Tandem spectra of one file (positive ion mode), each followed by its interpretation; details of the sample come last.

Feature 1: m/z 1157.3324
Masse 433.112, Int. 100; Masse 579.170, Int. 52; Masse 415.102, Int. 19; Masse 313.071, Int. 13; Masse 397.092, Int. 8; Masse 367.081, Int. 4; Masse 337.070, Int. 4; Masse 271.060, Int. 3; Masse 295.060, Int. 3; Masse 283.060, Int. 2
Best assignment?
Ion formula C54H61O28+; adduct and structure open. Likely class: Flavonoids. (p = 1.00). Elutes at 4.2 min.
Peaks:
  433.112: C21H21O10+
  415.102: C21H19O9+
  397.092: C21H17O8+
  367.081: C20H15O7+
  313.071: C17H13O6+

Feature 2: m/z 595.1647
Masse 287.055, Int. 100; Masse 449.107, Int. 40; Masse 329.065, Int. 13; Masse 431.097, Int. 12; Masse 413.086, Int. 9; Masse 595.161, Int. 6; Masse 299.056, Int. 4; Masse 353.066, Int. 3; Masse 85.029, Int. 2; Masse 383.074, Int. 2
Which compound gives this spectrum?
Ion formula C27H31O15+; adduct and structure open. Likely class: Flavonoids. (p = 1.00). Elutes at 4.3 min.
Peaks:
  595.161: C27H31O15+ (precursor)
  449.107: C21H21O11+ loss of C6H10O4
  431.097: C21H19O10+ loss of C6H12O5
  413.086: C21H17O9+ loss of C6H14O6
  329.065: C17H13O7+
  287.055: C15H11O6+

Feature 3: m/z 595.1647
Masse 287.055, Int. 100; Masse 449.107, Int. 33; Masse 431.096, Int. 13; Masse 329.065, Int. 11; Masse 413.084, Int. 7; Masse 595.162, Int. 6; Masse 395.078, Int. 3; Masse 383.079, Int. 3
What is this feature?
Ion formula C27H31O15+; adduct and structure open. Likely class: Flavonoids. (p = 1.00). Elutes at 4.3 min.
Peaks:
  595.162: C27H31O15+ (precursor)
  449.107: C21H21O11+ loss of C6H10O4
  431.096: C21H19O10+ loss of C6H12O5
  329.065: C17H13O7+
  287.055: C15H11O6+

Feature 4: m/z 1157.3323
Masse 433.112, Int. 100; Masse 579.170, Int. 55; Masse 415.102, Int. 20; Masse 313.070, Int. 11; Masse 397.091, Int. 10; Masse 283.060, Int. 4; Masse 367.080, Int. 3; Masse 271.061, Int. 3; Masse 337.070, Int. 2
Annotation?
Ion formula C54H61O28+; adduct and structure open. Likely class: Flavonoids. (p = 1.00). Elutes at 4.3 min.
Peaks:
  433.112: C21H21O10+
  415.102: C21H19O9+
  397.091: C21H17O8+
  313.070: C17H13O6+

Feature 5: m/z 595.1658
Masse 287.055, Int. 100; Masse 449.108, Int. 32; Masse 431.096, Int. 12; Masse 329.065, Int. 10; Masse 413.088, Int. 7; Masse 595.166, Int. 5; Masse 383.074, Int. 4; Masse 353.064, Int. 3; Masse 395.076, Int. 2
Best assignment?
Ion formula C27H31O15+; adduct and structure open. Likely class: Flavonoids. (p = 1.00). Elutes at 4.4 min.
Peaks:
  595.166: C27H31O15+ (precursor)
  449.108: C21H21O11+ loss of C6H10O4
  431.096: C21H19O10+ loss of C6H12O5
  413.088: C21H17O9+ loss of C6H14O6
  329.065: C17H13O7+
  287.055: C15H11O6+

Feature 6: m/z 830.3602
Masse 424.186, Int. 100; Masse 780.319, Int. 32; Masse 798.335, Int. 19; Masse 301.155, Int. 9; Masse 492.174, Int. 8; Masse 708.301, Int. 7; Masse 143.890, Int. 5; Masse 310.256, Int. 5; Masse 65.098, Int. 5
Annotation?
No confident match or formula. Elutes at 4.4 min.

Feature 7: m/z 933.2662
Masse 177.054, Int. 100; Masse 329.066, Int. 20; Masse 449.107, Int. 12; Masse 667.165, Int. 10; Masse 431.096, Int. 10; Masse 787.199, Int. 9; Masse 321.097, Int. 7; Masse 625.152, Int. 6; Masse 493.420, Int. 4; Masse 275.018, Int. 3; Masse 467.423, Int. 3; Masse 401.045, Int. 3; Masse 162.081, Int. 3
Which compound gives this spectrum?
Ion formula C43H49O23+; adduct and structure open. Likely class: Flavonoids. (p = 0.98). Elutes at 4.5 min.
Peaks:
  667.165: C33H31O15+
  449.107: C21H21O11+
  431.096: C21H19O10+
  329.066: C17H13O7+
  321.097: C16H17O7+
  177.054: C10H9O3+

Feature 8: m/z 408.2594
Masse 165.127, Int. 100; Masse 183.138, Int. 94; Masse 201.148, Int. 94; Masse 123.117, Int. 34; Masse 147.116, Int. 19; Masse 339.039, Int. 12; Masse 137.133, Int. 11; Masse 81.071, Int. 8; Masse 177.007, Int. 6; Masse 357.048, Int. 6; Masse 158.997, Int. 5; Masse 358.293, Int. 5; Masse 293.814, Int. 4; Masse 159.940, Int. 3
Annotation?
Likely formula C19H34O8 ([M+NH4]+, ion C19H38NO8+). (p = 0.94). Elutes at 4.5 min.
Peaks:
  201.148: C11H21O3+
  183.138: C11H19O2+
  165.127: C11H17O+
  147.116: C11H15+
  137.133: C10H17+
  123.117: C9H15+
  81.071: C6H9+

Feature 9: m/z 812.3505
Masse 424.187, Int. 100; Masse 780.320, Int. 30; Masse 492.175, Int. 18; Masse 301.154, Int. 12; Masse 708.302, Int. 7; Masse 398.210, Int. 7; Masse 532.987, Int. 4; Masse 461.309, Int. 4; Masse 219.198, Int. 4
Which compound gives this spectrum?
No confident match or formula. Elutes at 4.5 min.

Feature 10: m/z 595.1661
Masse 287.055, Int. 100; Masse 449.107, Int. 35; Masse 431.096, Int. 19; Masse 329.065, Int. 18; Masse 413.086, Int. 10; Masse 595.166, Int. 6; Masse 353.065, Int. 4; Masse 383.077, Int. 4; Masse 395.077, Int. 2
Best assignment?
Ion formula C27H31O15+; adduct and structure open. Likely class: Flavonoids. (p = 1.00). Elutes at 4.5 min.
Peaks:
  595.166: C27H31O15+ (precursor)
  449.107: C21H21O11+ loss of C6H10O4
  431.096: C21H19O10+ loss of C6H12O5
  413.086: C21H17O9+ loss of C6H14O6
  353.065: C19H13O7+
  329.065: C17H13O7+
  287.055: C15H11O6+

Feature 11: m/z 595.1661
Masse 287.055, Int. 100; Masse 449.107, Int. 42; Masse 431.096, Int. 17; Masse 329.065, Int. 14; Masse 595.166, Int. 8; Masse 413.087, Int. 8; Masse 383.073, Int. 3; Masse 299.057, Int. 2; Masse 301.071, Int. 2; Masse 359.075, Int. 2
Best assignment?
Ion formula C27H31O15+; adduct and structure open. Likely class: Flavonoids. (p = 1.00). Elutes at 4.5 min.
Peaks:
  595.166: C27H31O15+ (precursor)
  449.107: C21H21O11+ loss of C6H10O4
  431.096: C21H19O10+ loss of C6H12O5
  413.087: C21H17O9+ loss of C6H14O6
  329.065: C17H13O7+
  287.055: C15H11O6+

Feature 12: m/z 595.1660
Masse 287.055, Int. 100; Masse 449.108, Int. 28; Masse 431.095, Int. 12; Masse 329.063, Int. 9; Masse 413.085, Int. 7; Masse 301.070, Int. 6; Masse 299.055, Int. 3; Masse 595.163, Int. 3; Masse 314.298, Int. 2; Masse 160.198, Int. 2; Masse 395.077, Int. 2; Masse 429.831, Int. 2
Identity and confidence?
Ion formula C27H31O15+; adduct and structure open. Likely class: Flavonoids. (p = 1.00). Elutes at 4.6 min.
Peaks:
  595.163: C27H31O15+ (precursor)
  449.108: C21H21O11+ loss of C6H10O4
  301.070: C16H13O6+
  287.055: C15H11O6+

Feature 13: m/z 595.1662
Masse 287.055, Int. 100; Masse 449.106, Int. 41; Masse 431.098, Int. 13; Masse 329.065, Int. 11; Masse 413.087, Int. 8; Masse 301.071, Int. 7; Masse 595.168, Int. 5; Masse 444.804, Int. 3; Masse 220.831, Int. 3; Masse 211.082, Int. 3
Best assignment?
Ion formula C27H31O15+; adduct and structure open. Likely class: Flavonoids. (p = 1.00). Elutes at 4.6 min.
Peaks:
  595.168: C27H31O15+ (precursor)
  449.106: C21H21O11+ loss of C6H10O4
  431.098: C21H19O10+ loss of C6H12O5
  413.087: C21H17O9+ loss of C6H14O6
  329.065: C17H13O7+
  301.071: C16H13O6+
  287.055: C15H11O6+

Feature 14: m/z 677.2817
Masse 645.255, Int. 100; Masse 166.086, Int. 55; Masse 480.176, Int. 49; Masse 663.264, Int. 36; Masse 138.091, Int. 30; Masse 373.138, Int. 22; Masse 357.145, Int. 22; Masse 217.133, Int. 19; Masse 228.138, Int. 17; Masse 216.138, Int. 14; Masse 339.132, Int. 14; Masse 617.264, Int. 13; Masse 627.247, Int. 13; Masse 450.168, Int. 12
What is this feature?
Likely formula C35H40N4O10 ([M+H]+, ion C35H41N4O10+). Likely class: Tetrapyrroles and derivatives. (p = 0.99). Elutes at 4.6 min.
Peaks:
  663.264: C34H39N4O10+ loss of CH2
  645.255: C34H37N4O9+ loss of CH4O
  627.247: C34H35N4O8+ loss of CH6O2
  617.264: C33H37N4O8+ loss of C2H4O2
  480.176: C25H26N3O7+ loss of C10H15NO3
  373.138: C19H21N2O6+
  357.145: C19H21N2O5+
  339.132: C16H21NO7+•
  228.138: C15H18NO+
  217.133: C13H17N2O+
  216.138: C14H18NO+
  166.086: C9H12NO2+
  138.091: C8H12NO+

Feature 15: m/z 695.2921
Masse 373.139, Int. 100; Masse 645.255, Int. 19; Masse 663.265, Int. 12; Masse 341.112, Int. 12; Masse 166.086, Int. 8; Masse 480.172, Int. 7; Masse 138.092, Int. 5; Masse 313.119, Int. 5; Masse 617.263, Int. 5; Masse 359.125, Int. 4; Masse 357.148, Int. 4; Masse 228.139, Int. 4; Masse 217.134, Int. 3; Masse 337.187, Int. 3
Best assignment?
Likely formula C35H42N4O11 ([M+H]+, ion C35H43N4O11+). Likely class: Tetrapyrroles and derivatives. (p = 0.97). Elutes at 4.6 min.
Peaks:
  663.265: C34H39N4O10+ loss of CH4O
  645.255: C34H37N4O9+ loss of CH6O2
  617.263: C33H37N4O8+ loss of C2H6O3
  373.139: C19H21N2O6+
  359.125: C18H19N2O6+
  341.112: C18H17N2O5+
  313.119: C17H17N2O4+
  166.086: C9H12NO2+
  138.092: C8H12NO+

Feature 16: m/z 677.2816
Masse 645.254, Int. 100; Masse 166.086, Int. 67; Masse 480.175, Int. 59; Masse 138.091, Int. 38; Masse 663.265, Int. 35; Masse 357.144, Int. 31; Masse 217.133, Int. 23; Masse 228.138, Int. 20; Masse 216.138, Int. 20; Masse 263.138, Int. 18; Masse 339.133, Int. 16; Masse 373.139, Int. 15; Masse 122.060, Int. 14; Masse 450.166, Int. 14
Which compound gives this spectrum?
Likely formula C35H40N4O10 ([M+H]+, ion C35H41N4O10+). Likely class: Tetrapyrroles and derivatives. (p = 0.99). Elutes at 4.6 min.
Peaks:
  663.265: C34H39N4O10+ loss of CH2
  645.254: C34H37N4O9+ loss of CH4O
  480.175: C25H26N3O7+ loss of C10H15NO3
  450.166: C24H24N3O6+
  373.139: C19H21N2O6+
  357.144: C19H21N2O5+
  339.133: C19H19N2O4+
  263.138: C14H19N2O3+
  228.138: C15H18NO+
  217.133: C13H17N2O+
  216.138: C14H18NO+
  166.086: C9H12NO2+
  138.091: C8H12NO+
  122.060: C7H8NO+

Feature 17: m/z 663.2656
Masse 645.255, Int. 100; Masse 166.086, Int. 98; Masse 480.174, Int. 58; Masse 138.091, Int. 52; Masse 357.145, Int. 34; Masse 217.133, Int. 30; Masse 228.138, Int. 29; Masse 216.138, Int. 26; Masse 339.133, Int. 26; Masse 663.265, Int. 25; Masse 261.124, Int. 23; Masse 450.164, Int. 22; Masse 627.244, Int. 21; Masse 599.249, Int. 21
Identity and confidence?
Likely formula C34H38N4O10 ([M+H]+, ion C34H39N4O10+). Likely class: Tetrapyrroles and derivatives. (p = 0.98). Elutes at 4.6 min.
Peaks:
  663.265: C34H39N4O10+ (precursor)
  645.255: C34H37N4O9+ loss of H2O
  627.244: C34H35N4O8+ loss of 2 H2O
  599.249: C33H35N4O7+ loss of CH2O2 + H2O
  480.174: C22H28N2O10+•
  357.145: C19H21N2O5+
  339.133: C19H19N2O4+
  261.124: C14H17N2O3+
  228.138: C15H18NO+
  217.133: C13H17N2O+
  216.138: C14H18NO+
  166.086: C9H12NO2+
  138.091: C8H12NO+

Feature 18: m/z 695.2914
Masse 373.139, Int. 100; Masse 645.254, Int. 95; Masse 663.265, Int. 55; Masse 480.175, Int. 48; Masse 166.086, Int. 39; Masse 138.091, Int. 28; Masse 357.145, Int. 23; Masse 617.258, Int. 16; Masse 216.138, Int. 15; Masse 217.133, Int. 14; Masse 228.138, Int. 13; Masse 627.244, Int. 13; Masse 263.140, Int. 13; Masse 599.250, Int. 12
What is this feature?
Likely formula C35H42N4O11 ([M+H]+, ion C35H43N4O11+). Likely class: Tetrapyrroles and derivatives. (p = 0.94). Elutes at 4.6 min.
Peaks:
  663.265: C34H39N4O10+ loss of CH4O
  645.254: C34H37N4O9+ loss of CH6O2
  627.244: C34H35N4O8+ loss of CH8O3
  373.139: C19H21N2O6+
  357.145: C19H21N2O5+
  263.140: C14H19N2O3+
  228.138: C15H18NO+
  217.133: C13H17N2O+
  216.138: C14H18NO+
  166.086: C9H12NO2+
  138.091: C8H12NO+

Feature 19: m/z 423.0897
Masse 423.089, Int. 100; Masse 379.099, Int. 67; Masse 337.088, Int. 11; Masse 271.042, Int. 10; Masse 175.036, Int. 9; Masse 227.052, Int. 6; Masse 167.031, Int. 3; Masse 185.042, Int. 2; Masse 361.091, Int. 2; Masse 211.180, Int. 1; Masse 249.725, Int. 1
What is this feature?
Likely formula C17H20O11 ([M+Na]+, ion C17H20NaO11+). Likely class: Organooxygen compounds. (p = 0.99). Elutes at 4.7 min.
Chance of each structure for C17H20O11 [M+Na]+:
  COC(=O)c1ccccc1OC1OC(COC(=O)CC(=O)O)C(O)C(O)C1O (in silico) 0.21
  other 0.79
Peaks:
  423.089: C17H20NaO11+ (precursor)
  379.099: C16H20NaO9+ loss of CO2
  271.042: C9H12NaO8+ loss of C8H8O3
  227.052: C8H12NaO6+ loss of C9H8O5
  175.036: C8H8NaO3+
  167.031: C6H8NaO4+

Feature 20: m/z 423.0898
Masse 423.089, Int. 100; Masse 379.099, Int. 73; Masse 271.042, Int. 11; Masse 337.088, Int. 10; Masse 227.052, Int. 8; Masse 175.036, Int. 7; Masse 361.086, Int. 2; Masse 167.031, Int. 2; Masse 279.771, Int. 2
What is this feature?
Likely formula C17H20O11 ([M+Na]+, ion C17H20NaO11+). Likely class: Organooxygen compounds. (p = 0.99). Elutes at 4.7 min.
Chance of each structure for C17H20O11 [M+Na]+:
  COC(=O)c1ccccc1OC1OC(COC(=O)CC(=O)O)C(O)C(O)C1O (in silico) 0.21
  other 0.79
Peaks:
  423.089: C17H20NaO11+ (precursor)
  379.099: C16H20NaO9+ loss of CO2
  271.042: C9H12NaO8+ loss of C8H8O3
  227.052: C8H12NaO6+ loss of C9H8O5
  175.036: C8H8NaO3+

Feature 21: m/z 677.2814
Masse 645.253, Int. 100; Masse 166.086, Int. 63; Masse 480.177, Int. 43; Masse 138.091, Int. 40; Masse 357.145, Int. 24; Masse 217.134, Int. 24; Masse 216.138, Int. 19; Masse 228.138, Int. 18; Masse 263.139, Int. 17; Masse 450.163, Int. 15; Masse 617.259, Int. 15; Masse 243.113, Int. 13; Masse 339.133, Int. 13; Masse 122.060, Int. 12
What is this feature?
Likely formula C35H40N4O10 ([M+H]+, ion C35H41N4O10+). Likely class: Tetrapyrroles and derivatives. (p = 0.98). Elutes at 4.8 min.
Peaks:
  645.253: C34H37N4O9+ loss of CH4O
  617.259: C33H37N4O8+ loss of C2H4O2
  480.177: C25H26N3O7+ loss of C10H15NO3
  357.145: C19H21N2O5+
  339.133: C19H19N2O4+
  263.139: C14H19N2O3+
  243.113: C14H15N2O2+
  228.138: C15H18NO+
  217.134: C13H17N2O+
  216.138: C14H18NO+
  166.086: C9H12NO2+
  138.091: C8H12NO+
  122.060: C7H8NO+

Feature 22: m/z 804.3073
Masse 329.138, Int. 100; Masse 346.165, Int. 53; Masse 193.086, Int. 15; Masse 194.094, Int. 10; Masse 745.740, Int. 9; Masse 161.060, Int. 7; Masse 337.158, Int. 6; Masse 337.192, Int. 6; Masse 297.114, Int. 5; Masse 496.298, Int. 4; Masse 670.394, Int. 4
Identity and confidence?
No annotation. Elutes at 4.8 min.

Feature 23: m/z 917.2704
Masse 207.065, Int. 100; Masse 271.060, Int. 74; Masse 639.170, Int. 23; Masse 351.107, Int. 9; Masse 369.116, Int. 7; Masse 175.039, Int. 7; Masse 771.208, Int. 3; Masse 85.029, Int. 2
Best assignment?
Ion formula C43H49O22+; adduct and structure open. (p = 0.98). Elutes at 4.8 min.
Peaks:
  639.170: C32H31O14+
  351.107: C17H19O8+
  271.060: C15H11O5+
  207.065: C11H11O4+
  175.039: C10H7O3+

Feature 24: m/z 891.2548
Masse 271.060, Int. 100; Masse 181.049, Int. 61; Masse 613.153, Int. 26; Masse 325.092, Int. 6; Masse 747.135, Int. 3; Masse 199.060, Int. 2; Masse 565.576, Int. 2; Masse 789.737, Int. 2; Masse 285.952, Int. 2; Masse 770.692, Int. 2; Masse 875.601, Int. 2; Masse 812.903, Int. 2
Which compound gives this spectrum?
Ion formula C41H47O22+; adduct and structure open. Likely class: Tannins. (p = 0.91). Elutes at 4.8 min.
Peaks:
  613.153: C30H29O14+
  325.092: C15H17O8+
  271.060: C15H11O5+
  181.049: C9H9O4+

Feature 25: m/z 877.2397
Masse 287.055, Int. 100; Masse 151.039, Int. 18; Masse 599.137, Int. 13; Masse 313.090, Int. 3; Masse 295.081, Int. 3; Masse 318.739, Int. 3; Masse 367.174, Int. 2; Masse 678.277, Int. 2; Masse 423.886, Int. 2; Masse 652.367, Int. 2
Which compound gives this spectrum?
Ion formula C40H45O22+; adduct and structure open. (p = 0.97). Elutes at 4.8 min.
Peaks:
  599.137: C29H27O14+
  287.055: C15H11O6+
  151.039: C8H7O3+

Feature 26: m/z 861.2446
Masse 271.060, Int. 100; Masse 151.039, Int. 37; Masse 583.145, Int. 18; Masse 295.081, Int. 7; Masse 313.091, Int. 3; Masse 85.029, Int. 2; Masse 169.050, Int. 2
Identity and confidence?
Likely formula C40H44O21 ([M+H]+, ion C40H45O21+). (p = 0.90). Elutes at 4.8 min.
Peaks:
  583.145: C29H27O13+
  295.081: C14H15O7+
  271.060: C15H11O5+
  151.039: C8H7O3+

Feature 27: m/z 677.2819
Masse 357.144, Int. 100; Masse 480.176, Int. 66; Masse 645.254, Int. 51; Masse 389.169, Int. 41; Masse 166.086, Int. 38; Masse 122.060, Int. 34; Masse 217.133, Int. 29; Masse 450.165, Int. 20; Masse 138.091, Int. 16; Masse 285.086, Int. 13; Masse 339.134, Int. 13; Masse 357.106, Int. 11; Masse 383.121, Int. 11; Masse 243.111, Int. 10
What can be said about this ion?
Likely formula C35H40N4O10 ([M+H]+, ion C35H41N4O10+). Likely class: Tetrapyrroles and derivatives. (p = 0.96). Elutes at 4.9 min.
Peaks:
  645.254: C34H37N4O9+ loss of CH4O
  480.176: C25H26N3O7+ loss of C10H15NO3
  450.165: C24H24N3O6+
  383.121: C15H19N4O8+
  357.144: C19H21N2O5+
  357.106: C15H19NO9+•
  339.134: C19H19N2O4+
  285.086: C15H13N2O4+
  217.133: C13H17N2O+
  166.086: C9H12NO2+
  138.091: C8H12NO+
  122.060: C7H8NO+

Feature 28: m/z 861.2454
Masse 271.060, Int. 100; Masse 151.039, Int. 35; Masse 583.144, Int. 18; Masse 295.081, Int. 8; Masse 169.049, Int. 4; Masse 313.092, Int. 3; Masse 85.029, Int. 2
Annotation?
Likely formula C40H44O21 ([M+H]+, ion C40H45O21+). (p = 0.90). Elutes at 4.9 min.
Peaks:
  583.144: C29H27O13+
  295.081: C14H15O7+
  271.060: C15H11O5+
  151.039: C8H7O3+

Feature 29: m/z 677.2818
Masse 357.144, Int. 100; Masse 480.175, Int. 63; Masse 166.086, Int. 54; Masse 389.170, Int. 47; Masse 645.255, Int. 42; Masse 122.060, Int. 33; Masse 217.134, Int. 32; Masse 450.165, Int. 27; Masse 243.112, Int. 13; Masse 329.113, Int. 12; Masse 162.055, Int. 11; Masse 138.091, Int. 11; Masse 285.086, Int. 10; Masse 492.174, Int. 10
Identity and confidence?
Likely formula C35H40N4O10 ([M+H]+, ion C35H41N4O10+). Likely class: Tetrapyrroles and derivatives. (p = 0.94). Elutes at 4.9 min.
Peaks:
  645.255: C34H37N4O9+ loss of CH4O
  450.165: C24H24N3O6+
  389.170: C20H25N2O6+
  357.144: C19H21N2O5+
  329.113: C17H17N2O5+
  285.086: C15H13N2O4+
  243.112: C14H15N2O2+
  217.134: C13H17N2O+
  166.086: C9H12NO2+
  162.055: C9H8NO2+
  138.091: C8H12NO+
  122.060: C7H8NO+

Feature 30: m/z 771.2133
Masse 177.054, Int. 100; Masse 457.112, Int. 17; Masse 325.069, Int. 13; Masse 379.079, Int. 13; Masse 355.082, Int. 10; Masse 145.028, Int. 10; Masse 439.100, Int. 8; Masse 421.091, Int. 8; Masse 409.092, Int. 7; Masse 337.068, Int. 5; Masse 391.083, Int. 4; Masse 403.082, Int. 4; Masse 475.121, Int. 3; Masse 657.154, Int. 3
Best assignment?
Ion formula C37H39O18+; adduct and structure open. (p = 1.00). Elutes at 4.9 min.
Peaks:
  457.112: C23H21O10+
  421.091: C23H17O8+
  409.092: C22H17O8+
  391.083: C22H15O7+
  355.082: C19H15O7+
  177.054: C10H9O3+
  145.028: C9H5O2+

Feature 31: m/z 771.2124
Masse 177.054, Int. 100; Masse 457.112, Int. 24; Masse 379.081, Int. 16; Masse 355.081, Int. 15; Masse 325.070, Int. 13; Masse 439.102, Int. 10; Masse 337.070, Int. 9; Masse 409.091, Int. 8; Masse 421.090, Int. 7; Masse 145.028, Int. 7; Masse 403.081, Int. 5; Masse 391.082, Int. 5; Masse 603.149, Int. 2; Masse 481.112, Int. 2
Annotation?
Ion formula C37H39O18+; adduct and structure open. (p = 1.00). Elutes at 4.9 min.
Peaks:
  457.112: C23H21O10+
  439.102: C23H19O9+
  421.090: C23H17O8+
  409.091: C22H17O8+
  403.081: C23H15O7+
  391.082: C22H15O7+
  379.081: C21H15O7+
  355.081: C19H15O7+
  337.070: C19H13O6+
  325.070: C18H13O6+
  177.054: C10H9O3+
  145.028: C9H5O2+

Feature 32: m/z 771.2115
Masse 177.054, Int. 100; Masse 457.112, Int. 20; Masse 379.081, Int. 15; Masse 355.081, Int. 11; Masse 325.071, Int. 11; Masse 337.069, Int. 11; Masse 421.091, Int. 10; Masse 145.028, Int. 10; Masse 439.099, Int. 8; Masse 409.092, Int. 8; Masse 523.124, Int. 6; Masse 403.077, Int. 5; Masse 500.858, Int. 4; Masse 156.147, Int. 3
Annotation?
Ion formula C37H39O18+; adduct and structure open. (p = 1.00). Elutes at 5.0 min.
Peaks:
  523.124: C27H23O11+
  457.112: C23H21O10+
  421.091: C23H17O8+
  409.092: C22H17O8+
  379.081: C21H15O7+
  355.081: C19H15O7+
  325.071: C18H13O6+
  177.054: C10H9O3+
  145.028: C9H5O2+

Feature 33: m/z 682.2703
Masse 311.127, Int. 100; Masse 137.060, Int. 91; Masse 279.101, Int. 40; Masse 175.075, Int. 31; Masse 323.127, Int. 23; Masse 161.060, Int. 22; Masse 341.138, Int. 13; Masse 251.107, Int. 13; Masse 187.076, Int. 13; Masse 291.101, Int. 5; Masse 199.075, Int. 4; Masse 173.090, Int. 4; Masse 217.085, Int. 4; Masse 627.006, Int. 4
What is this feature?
Likely formula C32H40O15 ([M+NH4]+, ion C32H44NO15+). (p = 0.98). Elutes at 5.0 min.
Chance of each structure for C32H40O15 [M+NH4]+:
  COc1cc(C2Oc3c(OC)cc(C=CCOC4OC(COC(=O)CC(C)(O)CC(=O)O)C(O)C(O)C4O)cc3C2CO)ccc1O (in silico) 0.11
  COc1cc(C2Oc3c(OC)cc(C=CCO)cc3C2CO)ccc1OC1OC(COC(=O)CC(C)(O)CC(=O)O)C(O)C(O)C1O (in silico) 0.05
  other 0.84
Peaks:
  341.138: C20H21O5+
  323.127: C20H19O4+
  311.127: C19H19O4+
  291.101: C19H15O3+
  279.101: C18H15O3+
  251.107: C17H15O2+
  199.075: C13H11O2+
  187.076: C12H11O2+
  175.075: C11H11O2+
  161.060: C10H9O2+
  137.060: C8H9O2+

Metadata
Species: Piper nigrum
Acquired on: Orbitrap Fusion
Study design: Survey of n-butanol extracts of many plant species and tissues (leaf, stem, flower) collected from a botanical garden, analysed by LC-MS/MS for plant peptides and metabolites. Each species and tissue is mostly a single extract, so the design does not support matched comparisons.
Material: stem
Setting: botanical garden, adult live plants
Study: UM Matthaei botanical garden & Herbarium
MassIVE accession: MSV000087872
